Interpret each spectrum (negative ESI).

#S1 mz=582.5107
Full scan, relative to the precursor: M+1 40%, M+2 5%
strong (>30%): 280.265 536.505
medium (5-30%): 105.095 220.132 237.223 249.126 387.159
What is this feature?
Composition C35H68NO5-; not identified further. Likely class: Sphingolipids. It comes off at 8.2 min. Collision energy 40.
Assigned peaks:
536.505 C34H66NO3- (CH2O2 lost)

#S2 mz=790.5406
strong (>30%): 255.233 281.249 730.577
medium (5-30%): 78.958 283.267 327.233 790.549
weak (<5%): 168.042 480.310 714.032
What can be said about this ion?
C45H77NO8P-; most likely C45H78NO8P as [M-H]-. No structure assigned. Likely class: Glycerophospholipids. It comes off at 9.9 min. Collision energy 40.
Assigned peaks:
255.233 C16H31O2-
281.249 C18H33O2-
327.233 C22H31O2-

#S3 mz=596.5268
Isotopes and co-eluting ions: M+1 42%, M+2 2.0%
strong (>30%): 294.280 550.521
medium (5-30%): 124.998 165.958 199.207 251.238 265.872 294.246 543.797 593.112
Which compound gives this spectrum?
Composition C36H70NO5-; not identified further. Likely class: Sphingolipids. It comes off at 9.7 min. Collision energy 40.
Assigned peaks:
199.207 C13H27O-
251.238 C17H31O-
294.280 C19H36NO-
550.521 C35H68NO3- (CH2O2 lost)

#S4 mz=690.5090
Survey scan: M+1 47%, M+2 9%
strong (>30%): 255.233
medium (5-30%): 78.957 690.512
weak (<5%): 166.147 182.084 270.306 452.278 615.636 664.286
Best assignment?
C37H73NO8P-; most likely C37H74NO8P as [M-H]-. No structure assigned. Likely class: Glycerophospholipids. It comes off at 8.7 min. Collision energy 40.
Assigned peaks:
255.233 C16H31O2-
690.512 C37H73NO8P- (precursor)

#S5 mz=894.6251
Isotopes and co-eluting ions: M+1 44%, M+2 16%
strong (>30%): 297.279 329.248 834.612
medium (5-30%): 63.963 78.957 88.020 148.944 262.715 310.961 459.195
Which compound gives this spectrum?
C50H89NO10P-; most likely C49H88NO8P as [M+HCOO]-. No structure assigned. Likely class: Glycerophospholipids. It comes off at 9.9 min. Collision energy 40.
Assigned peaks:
297.279 C19H37O2-
329.248 C22H33O2-

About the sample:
Organism: Mus musculus
Mass spectrometer: Thermo Q Exactive Plus Orbitrap
Run details: genotype: Fgf21 floxed control (wild type); method: negative ion mode, reversed phase C18; treatment: transverse aortic constriction; material: heart; time: 8 weeks post-surgery; sample source: Heart
Project: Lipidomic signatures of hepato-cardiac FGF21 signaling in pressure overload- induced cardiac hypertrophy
